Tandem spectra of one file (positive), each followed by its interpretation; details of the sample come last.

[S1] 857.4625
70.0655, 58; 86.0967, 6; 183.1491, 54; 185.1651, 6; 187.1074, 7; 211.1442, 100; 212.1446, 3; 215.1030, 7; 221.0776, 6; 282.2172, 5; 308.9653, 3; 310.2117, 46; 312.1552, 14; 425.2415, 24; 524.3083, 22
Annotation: Likely formula C38H64N8O14 ([M+H]+, ion C38H65N8O14+). Retention 3.2 min.
Peak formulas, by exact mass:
- m/z 70.0655 C4H8N+
- m/z 86.0967 C5H12N+
- m/z 183.1491 C10H19N2O+
- m/z 185.1651 C10H21N2O+
- m/z 187.1074 C8H15N2O3+
- m/z 211.1442 C11H19N2O2+
- m/z 282.2172 C15H28N3O2+
- m/z 310.2117 C16H28N3O3+

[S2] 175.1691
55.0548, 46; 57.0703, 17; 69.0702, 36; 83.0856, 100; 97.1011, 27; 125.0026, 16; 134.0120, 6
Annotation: Likely formula C10H22O2 ([M+H]+, ion C10H23O2+). Likely class: Fatty Acyls. Retention 3.9 min.
Candidates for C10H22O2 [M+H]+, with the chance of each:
- 1,10-Decanediol, OCCCCCCCCCCO, p=7%
- 3,7-dimethyloctane-1,7-diol, CC(CCO)CCCC(C)(C)O, p=4%
- something else, p=89%
Peak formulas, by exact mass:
- m/z 55.0548 C4H7+
- m/z 57.0703 C4H9+
- m/z 69.0702 C5H9+
- m/z 83.0856 C6H11+
- m/z 97.1011 C7H13+

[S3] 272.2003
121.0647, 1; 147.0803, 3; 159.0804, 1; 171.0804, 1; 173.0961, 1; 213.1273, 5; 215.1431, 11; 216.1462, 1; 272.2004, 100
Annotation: [M+H]+ of Dextromethorphan (C18H25NO); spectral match. COc1ccc2c(c1)C13CCCCC1C(C2)N(C)CC3. Class: Alkaloids and derivatives / Morphinans. Retention 3.7 min.
Peak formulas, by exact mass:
- m/z 121.0647 C8H9O+ methoxybenzyl
- m/z 147.0803 C10H11O+
- m/z 159.0804 C11H11O+
- m/z 171.0804 C12H11O+
- m/z 173.0961 C12H13O+
- m/z 213.1273 C15H17O+
- m/z 215.1431 C15H19O+
- m/z 272.2004 C18H26NO+ (precursor)

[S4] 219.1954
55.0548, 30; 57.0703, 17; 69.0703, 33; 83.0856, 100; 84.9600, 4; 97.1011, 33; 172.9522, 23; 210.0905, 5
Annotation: Likely formula C12H26O3 ([M+H]+, ion C12H27O3+). Likely class: Organooxygen compounds. Retention 4.2 min.
Candidates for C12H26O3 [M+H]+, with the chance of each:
- OCCCCCCCCCCOCCO (in silico), p=18%
- something else, p=82%
Peak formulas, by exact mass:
- m/z 55.0548 C4H7+
- m/z 57.0703 C4H9+
- m/z 69.0703 C5H9+
- m/z 83.0856 C6H11+
- m/z 97.1011 C7H13+

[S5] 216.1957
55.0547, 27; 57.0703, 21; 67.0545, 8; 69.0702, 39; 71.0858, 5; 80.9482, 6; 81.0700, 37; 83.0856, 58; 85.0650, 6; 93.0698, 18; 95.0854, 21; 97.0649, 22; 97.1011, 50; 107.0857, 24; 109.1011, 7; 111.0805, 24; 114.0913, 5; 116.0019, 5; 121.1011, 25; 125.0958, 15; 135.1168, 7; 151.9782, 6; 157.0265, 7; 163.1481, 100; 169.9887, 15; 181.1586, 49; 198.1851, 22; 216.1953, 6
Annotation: Composition C12H26NO2+; not identified further. Likely class: Fatty Acyls. Retention 4.1 min.
Peak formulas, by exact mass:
- m/z 55.0547 C4H7+
- m/z 57.0703 C4H9+
- m/z 67.0545 C5H7+
- m/z 69.0702 C5H9+
- m/z 71.0858 C5H11+
- m/z 81.0700 C6H9+
- m/z 83.0856 C6H11+
- m/z 85.0650 C5H9O+
- m/z 93.0698 C7H9+
- m/z 95.0854 C7H11+
- m/z 97.0649 C6H9O+
- m/z 97.1011 C7H13+
- m/z 107.0857 C8H11+
- m/z 109.1011 C8H13+
- m/z 111.0805 C7H11O+
- m/z 114.0913 C6H12NO+
- m/z 121.1011 C9H13+
- m/z 135.1168 C10H15+
- m/z 163.1481 C12H19+
- m/z 181.1586 C12H21O+
- m/z 198.1851 C12H24NO+
- m/z 216.1953 C12H26NO2+ (precursor)

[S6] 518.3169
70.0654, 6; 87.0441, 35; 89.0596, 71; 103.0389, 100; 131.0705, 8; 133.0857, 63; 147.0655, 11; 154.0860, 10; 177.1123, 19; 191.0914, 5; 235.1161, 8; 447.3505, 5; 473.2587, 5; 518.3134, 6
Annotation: Likely formula C22H44O12 ([M+NH4]+, ion C22H48NO12+). Likely class: Carboxylic acids and derivatives. Retention 2.8 min.
Candidates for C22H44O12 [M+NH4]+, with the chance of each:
- CCOC(=O)COCCOCCOCCOCCOCCOCCOCCOCCOCCO (in silico), p=20%
- COC(=O)CCOCCOCCOCCOCCOCCOCCOCCOCCOCCO, p=3%
- something else, p=77%
Peak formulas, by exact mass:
- m/z 87.0441 C4H7O2+
- m/z 89.0596 C4H9O2+
- m/z 103.0389 C4H7O3+
- m/z 131.0705 C6H11O3+
- m/z 133.0857 C6H13O3+
- m/z 147.0655 C6H11O4+
- m/z 154.0860 C8H12NO2+
- m/z 177.1123 C8H17O4+
- m/z 191.0914 C8H15O5+
- m/z 473.2587 C20H41O12+
- m/z 518.3134 C22H48NO12+ (precursor)

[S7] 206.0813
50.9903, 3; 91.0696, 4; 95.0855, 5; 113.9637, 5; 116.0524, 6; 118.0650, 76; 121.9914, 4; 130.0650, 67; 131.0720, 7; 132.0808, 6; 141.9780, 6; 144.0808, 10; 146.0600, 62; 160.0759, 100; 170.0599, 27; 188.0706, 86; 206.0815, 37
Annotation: Level 2: Indolelactic acid | C11H11NO3 | [M+H]+ | O=C(O)C(O)Cc1c[nH]c2ccccc12. Compound class: Indoles and derivatives. Retention 2.7 min.
Peak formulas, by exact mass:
- m/z 118.0650 C8H8N+ (piece *c1c[nH]c2ccccc12)
- m/z 130.0650 C9H8N+ indolylmethyl (quinolinium)
- m/z 132.0808 C9H10N+ (piece *Cc1c[nH]c2ccccc12)
- m/z 144.0808 C10H10N+
- m/z 146.0600 C9H8NO+
- m/z 160.0759 C10H10NO+
- m/z 170.0599 C11H8NO+
- m/z 188.0706 C11H10NO2+
- m/z 206.0815 C11H12NO3+ (precursor)

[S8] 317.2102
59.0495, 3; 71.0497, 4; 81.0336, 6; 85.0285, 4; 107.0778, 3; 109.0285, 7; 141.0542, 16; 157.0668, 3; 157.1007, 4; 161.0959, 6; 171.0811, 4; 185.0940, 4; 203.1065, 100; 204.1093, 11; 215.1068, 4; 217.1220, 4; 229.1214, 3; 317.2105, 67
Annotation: Likely formula C20H28O3 ([M+H]+, ion C20H29O3+). Retention 4.6 min.
Candidates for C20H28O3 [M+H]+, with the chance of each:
- CC(C)(O)c1ccc2c(c1)CCC1C(C)(C(=O)O)CCCC21C, p=9%
- 15,18-Dihydroxyabieta-8,11,13-trien-7-one, CC(C)(O)c1ccc2c(c1)C(=O)CC1C(C)(CO)CCCC21C, p=9%
- something else, p=82%
Peak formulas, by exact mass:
- m/z 81.0336 C5H5O+
- m/z 109.0285 C6H5O2+
- m/z 141.0542 C7H9O3+
- m/z 161.0959 C11H13O+
- m/z 203.1065 C13H15O2+
- m/z 215.1068 C14H15O2+
- m/z 217.1220 C14H17O2+
- m/z 317.2105 C20H29O3+ (precursor)

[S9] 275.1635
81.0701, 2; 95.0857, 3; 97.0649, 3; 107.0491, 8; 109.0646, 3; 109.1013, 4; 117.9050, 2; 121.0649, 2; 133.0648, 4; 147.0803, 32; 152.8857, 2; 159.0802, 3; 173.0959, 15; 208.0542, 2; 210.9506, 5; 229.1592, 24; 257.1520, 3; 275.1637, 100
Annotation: Composition C17H23O3+; not identified further. Likely class: Prenol lipids. Retention 4.6 min.
Peak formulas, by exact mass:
- m/z 81.0701 C6H9+
- m/z 95.0857 C7H11+
- m/z 97.0649 C6H9O+
- m/z 107.0491 C7H7O+
- m/z 109.0646 C7H9O+
- m/z 109.1013 C8H13+
- m/z 121.0649 C8H9O+
- m/z 133.0648 C9H9O+
- m/z 147.0803 C10H11O+
- m/z 159.0802 C11H11O+
- m/z 173.0959 C12H13O+
- m/z 229.1592 C16H21O+
- m/z 275.1637 C17H23O3+ (precursor)

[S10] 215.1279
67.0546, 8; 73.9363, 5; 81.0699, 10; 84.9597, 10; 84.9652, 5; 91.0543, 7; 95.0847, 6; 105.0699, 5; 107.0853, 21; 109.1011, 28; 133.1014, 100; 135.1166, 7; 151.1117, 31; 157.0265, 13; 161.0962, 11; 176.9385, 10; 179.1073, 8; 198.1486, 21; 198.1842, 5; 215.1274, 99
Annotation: Likely formula C11H18O4 ([M+H]+, ion C11H19O4+). Retention 3.5 min.
Peak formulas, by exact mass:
- m/z 67.0546 C5H7+
- m/z 81.0699 C6H9+
- m/z 91.0543 C7H7+
- m/z 95.0847 C7H11+
- m/z 105.0699 C8H9+
- m/z 107.0853 C8H11+
- m/z 109.1011 C8H13+
- m/z 133.1014 C10H13+
- m/z 135.1166 C10H15+
- m/z 151.1117 C10H15O+
- m/z 161.0962 C11H13O+
- m/z 179.1073 C11H15O2+
- m/z 215.1274 C11H19O4+ (precursor)

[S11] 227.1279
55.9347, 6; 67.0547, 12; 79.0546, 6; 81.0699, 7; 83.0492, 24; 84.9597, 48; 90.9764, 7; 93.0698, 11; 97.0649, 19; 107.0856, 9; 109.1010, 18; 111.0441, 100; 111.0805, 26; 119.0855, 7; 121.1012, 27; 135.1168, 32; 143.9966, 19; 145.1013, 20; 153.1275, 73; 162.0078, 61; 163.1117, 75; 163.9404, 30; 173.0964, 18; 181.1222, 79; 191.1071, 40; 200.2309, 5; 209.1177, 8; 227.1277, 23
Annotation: Composition C12H19O4+; not identified further. May be an in-source fragment. Retention 3.5 min.
Peak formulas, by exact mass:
- m/z 67.0547 C5H7+
- m/z 79.0546 C6H7+
- m/z 81.0699 C6H9+
- m/z 83.0492 C5H7O+
- m/z 93.0698 C7H9+
- m/z 97.0649 C6H9O+
- m/z 107.0856 C8H11+
- m/z 109.1010 C8H13+
- m/z 111.0441 C6H7O2+
- m/z 111.0805 C7H11O+
- m/z 119.0855 C9H11+
- m/z 121.1012 C9H13+
- m/z 135.1168 C10H15+
- m/z 145.1013 C11H13+
- m/z 153.1275 C10H17O+
- m/z 163.1117 C11H15O+
- m/z 173.0964 C12H13O+
- m/z 181.1222 C11H17O2+
- m/z 191.1071 C12H15O2+
- m/z 209.1177 C12H17O3+
- m/z 227.1277 C12H19O4+ (precursor)

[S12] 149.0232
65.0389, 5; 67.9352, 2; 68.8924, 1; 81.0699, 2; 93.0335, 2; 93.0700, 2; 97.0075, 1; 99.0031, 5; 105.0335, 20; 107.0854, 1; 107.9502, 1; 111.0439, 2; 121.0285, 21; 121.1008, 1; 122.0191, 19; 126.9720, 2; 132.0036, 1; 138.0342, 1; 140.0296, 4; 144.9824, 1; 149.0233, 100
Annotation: Composition C8H5O3+; not identified further. Retention 4.4 min.
Peak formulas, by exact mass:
- m/z 65.0389 C5H5+
- m/z 93.0335 C6H5O+
- m/z 105.0335 C7H5O+
- m/z 121.0285 C7H5O2+
- m/z 149.0233 C8H5O3+ (precursor)

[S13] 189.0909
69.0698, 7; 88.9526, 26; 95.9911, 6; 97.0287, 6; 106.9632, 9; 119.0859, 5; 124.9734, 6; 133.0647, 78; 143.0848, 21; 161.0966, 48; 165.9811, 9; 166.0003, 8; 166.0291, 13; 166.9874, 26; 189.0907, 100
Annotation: Composition C12H13O2+; not identified further. Retention 4.2 min.
Peak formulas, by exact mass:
- m/z 69.0698 C5H9+
- m/z 97.0287 C5H5O2+
- m/z 119.0859 C9H11+
- m/z 133.0647 C9H9O+
- m/z 143.0848 C11H11+
- m/z 161.0966 C11H13O+
- m/z 189.0907 C12H13O2+ (precursor)

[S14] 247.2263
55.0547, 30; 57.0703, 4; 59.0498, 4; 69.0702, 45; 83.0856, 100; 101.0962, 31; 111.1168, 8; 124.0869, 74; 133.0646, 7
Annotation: Likely formula C14H30O3 ([M+H]+, ion C14H31O3+). Retention 4.5 min.
Peak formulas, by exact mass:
- m/z 55.0547 C4H7+
- m/z 57.0703 C4H9+
- m/z 59.0498 C3H7O+
- m/z 69.0702 C5H9+
- m/z 83.0856 C6H11+
- m/z 101.0962 C6H13O+
- m/z 111.1168 C8H15+

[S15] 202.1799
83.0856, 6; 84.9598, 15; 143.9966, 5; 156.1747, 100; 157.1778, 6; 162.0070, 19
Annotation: Likely formula C11H23NO2 ([M+H]+, ion C11H24NO2+). Likely class: Carboxylic acids and derivatives. Retention 3.9 min.
Candidates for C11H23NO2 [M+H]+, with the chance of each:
- 2-aminoundecanoic acid, CCCCCCCCCC(N)C(=O)O, p=45%
- CC(C)CCCCCCC(N)C(=O)O (in silico), p=7%
- something else, p=48%
Peak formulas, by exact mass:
- m/z 83.0856 C6H11+
- m/z 156.1747 C10H22N+

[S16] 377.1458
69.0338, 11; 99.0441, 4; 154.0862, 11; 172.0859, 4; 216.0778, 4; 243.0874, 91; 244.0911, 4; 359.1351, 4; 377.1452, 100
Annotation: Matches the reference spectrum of Riboflavin. Formula C17H20N4O6, ion [M+H]+, structure Cc1cc2nc3c(O)nc(=O)nc-3n(CC(O)C(O)C(O)CO)c2cc1C. (Organoheterocyclic compounds / Pteridines and derivatives). Retention 2.5 min.
Peak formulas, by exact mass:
- m/z 69.0338 C4H5O+
- m/z 99.0441 C5H7O2+
- m/z 359.1351 C17H19N4O5+
- m/z 377.1452 C17H21N4O6+ (precursor)

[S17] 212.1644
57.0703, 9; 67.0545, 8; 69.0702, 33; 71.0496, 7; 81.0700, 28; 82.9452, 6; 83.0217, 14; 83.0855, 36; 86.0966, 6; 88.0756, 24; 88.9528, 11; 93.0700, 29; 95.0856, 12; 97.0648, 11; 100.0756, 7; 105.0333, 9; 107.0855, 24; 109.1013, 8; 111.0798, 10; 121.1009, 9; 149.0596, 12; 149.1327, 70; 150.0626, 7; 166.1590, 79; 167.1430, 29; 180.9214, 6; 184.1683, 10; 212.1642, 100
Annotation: Composition C12H22NO2+; not identified further. Retention 4.0 min.
Peak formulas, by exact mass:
- m/z 57.0703 C4H9+
- m/z 67.0545 C5H7+
- m/z 69.0702 C5H9+
- m/z 71.0496 C4H7O+
- m/z 81.0700 C6H9+
- m/z 83.0855 C6H11+
- m/z 86.0966 C5H12N+
- m/z 88.0756 C4H10NO+
- m/z 93.0700 C7H9+
- m/z 95.0856 C7H11+
- m/z 97.0648 C6H9O+
- m/z 100.0756 C5H10NO+
- m/z 105.0333 C7H5O+
- m/z 107.0855 C8H11+
- m/z 109.1013 C8H13+
- m/z 111.0798 C7H11O+
- m/z 121.1009 C9H13+
- m/z 149.1327 C11H17+
- m/z 166.1590 C11H20N+
- m/z 167.1430 C11H19O+
- m/z 212.1642 C12H22NO2+ (precursor)

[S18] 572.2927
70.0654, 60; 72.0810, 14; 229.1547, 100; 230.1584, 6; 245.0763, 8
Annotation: Composition C25H42N5O10+; not identified further. Likely class: Carboxylic acids and derivatives. Retention 2.7 min.
Peak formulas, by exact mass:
- m/z 70.0654 C4H8N+
- m/z 72.0810 C4H10N+
- m/z 229.1547 C11H21N2O3+
- m/z 245.0763 C9H13N2O6+

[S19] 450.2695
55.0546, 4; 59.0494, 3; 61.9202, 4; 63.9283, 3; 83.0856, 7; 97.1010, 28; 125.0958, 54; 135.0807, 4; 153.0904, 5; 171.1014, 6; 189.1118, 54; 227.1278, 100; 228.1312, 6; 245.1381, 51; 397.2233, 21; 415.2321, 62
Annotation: Best ion formula, uncertain: C21H40NO9+. Retention 4.6 min.
Peak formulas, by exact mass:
- m/z 55.0546 C4H7+
- m/z 83.0856 C6H11+
- m/z 97.1010 C7H13+
- m/z 125.0958 C8H13O+
- m/z 135.0807 C9H11O+
- m/z 153.0904 C9H13O2+
- m/z 171.1014 C9H15O3+
- m/z 189.1118 C9H17O4+
- m/z 227.1278 C12H19O4+
- m/z 245.1381 C12H21O5+
- m/z 397.2233 C21H33O7+
- m/z 415.2321 C21H35O8+

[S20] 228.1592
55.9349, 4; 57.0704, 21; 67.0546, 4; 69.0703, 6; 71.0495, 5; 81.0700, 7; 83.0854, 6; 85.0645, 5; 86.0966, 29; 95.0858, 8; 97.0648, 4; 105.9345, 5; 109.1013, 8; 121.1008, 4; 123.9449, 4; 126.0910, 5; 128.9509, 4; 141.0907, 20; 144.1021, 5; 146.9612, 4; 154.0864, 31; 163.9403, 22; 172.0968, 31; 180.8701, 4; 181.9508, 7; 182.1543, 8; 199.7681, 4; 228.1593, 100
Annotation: Composition C12H22NO3+; not identified further. Retention 4.2 min.
Peak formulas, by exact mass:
- m/z 57.0704 C4H9+
- m/z 67.0546 C5H7+
- m/z 69.0703 C5H9+
- m/z 71.0495 C4H7O+
- m/z 81.0700 C6H9+
- m/z 83.0854 C6H11+
- m/z 85.0645 C5H9O+
- m/z 86.0966 C5H12N+
- m/z 95.0858 C7H11+
- m/z 97.0648 C6H9O+
- m/z 109.1013 C8H13+
- m/z 121.1008 C9H13+
- m/z 126.0910 C7H12NO+
- m/z 141.0907 C8H13O2+
- m/z 144.1021 C7H14NO2+
- m/z 154.0864 C8H12NO2+
- m/z 172.0968 C8H14NO3+
- m/z 182.1543 C11H20NO+
- m/z 228.1593 C12H22NO3+ (precursor)

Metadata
Sample origin: Homo sapiens
Mass spectrometer: Q Exactive
Preparation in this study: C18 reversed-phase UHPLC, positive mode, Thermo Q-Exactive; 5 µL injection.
Sample metadata: method: C18 reversed-phase, positive mode, Q Exactive; time: waking
Project: SEED - - part 1 Jan 2018
